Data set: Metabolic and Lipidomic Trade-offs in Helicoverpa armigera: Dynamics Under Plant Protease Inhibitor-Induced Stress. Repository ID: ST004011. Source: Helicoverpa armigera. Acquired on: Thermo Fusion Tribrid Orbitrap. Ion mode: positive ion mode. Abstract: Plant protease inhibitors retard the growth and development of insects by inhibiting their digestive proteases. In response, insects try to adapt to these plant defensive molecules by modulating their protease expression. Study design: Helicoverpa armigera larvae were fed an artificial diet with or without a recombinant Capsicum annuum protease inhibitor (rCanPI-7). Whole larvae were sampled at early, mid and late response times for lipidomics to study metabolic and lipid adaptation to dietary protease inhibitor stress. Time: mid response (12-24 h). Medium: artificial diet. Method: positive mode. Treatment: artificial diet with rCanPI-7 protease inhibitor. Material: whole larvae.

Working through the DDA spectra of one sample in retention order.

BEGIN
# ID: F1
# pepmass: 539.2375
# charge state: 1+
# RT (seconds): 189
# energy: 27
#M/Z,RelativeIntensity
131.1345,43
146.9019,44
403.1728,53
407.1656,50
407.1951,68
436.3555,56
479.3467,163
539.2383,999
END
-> Not annotated.

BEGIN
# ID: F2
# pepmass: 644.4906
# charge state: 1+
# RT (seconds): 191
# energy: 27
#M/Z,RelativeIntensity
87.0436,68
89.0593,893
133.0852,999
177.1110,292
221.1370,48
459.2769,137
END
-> C32H70NO11+; most likely C32H66O11 as [M+NH4]+. No structure assigned. Class: Organooxygen compounds.
Ranked candidates for C32H66O11 [M+NH4]+: 0.37 CCCCCCCCCCCCOCCOCCOCCOCCOCCOCCOCCOCCOCCOCCO; 0.06 CC(C)CC(C)CC(CC(C)C)OCCOCCOCCOCCOCCOCCOCCOCCOCCOCCO; 0.04 CCCCCCCCCCC(C)OCCOCCOCCOCCOCCOCCOCCOCCOCCOCCO (in silico); 0.53 none of these
Fragment ions: 87.0436 C4H7O2+; 89.0593 C4H9O2+; 133.0852 C6H13O3+; 177.1110 C8H17O4+; 221.1370 C10H21O5+; 459.2769 C20H43O11+

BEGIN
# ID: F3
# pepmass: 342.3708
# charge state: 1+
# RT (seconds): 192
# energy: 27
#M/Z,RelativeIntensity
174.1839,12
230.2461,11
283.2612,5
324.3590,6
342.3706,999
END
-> The ion is C22H48NO+.
Fragment ions: 174.1839 C10H24NO+; 230.2461 C14H32NO+; 324.3590 C22H46N+ (H2O lost); 342.3706 precursor

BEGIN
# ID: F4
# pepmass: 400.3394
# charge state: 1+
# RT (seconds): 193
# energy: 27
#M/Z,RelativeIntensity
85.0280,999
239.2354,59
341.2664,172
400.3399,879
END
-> The ion is C23H46NO4+.
Fragment ions: 85.0280 C4H5O2+; 239.2354 C16H31O+; 341.2664 C20H37O4+ (C3H9N lost); 400.3399 precursor

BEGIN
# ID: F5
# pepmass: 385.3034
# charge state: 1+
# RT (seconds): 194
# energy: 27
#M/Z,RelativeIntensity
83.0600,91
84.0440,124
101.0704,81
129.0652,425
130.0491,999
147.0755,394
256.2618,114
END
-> Level 2: Gln-C16:0 | C21H40N2O4 | [M+H]+ | CCCCCCCCCCCCCCCC(=O)NC(CCC(N)=O)C(=O)O Chain, branch and double-bond positions are not determined.
Fragment ions: 83.0600 C4H7N2+; 84.0440 C4H6NO+; 101.0704 C4H9N2O+; 129.0652 C5H9N2O2+; 130.0491 C5H8NO3+; 147.0755 C5H11N2O3+; 256.2618 C16H34NO+

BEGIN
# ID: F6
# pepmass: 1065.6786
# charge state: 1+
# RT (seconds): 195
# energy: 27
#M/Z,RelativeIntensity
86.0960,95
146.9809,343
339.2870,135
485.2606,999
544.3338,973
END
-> The ion is C52H104N2NaO14P2+.
Fragment ions: 86.0960 C5H12N+; 146.9809 C2H5NaO4P+

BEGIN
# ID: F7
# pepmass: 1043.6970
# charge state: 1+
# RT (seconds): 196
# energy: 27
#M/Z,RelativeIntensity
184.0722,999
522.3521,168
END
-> The ion is C52H105N2O14P2+.
Fragment ions: 184.0722 C5H15NO4P+

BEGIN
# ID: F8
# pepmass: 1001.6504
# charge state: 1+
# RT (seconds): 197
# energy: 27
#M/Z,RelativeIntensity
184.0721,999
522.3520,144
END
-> Unassigned.

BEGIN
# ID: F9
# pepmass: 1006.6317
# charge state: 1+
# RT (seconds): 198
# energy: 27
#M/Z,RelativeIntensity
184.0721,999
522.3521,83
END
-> Unknown.

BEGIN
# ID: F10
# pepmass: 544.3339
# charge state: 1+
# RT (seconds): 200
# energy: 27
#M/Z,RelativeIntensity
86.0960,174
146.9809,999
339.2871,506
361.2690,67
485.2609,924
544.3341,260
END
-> C26H52NNaO7P+; most likely C26H52NO7P as [M+Na]+. No structure assigned.
Fragment ions: 86.0960 C5H12N+; 146.9809 C2H5NaO4P+; 485.2609 C23H43NaO7P+ (C3H9N lost); 544.3341 precursor

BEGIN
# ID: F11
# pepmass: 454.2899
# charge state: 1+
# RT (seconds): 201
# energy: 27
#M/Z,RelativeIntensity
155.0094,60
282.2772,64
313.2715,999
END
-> C21H44NO7P, seen as [M+H]+: LPE 16:0.
Fragment ions: 155.0094 C3H8O5P+; 282.2772 C18H36NO+; 313.2715 C19H37O3+

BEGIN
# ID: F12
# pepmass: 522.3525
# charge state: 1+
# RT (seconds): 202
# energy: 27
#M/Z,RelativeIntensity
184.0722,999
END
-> The ion is C26H53NO7P+.
Fragment ions: 184.0722 C5H15NO4P+
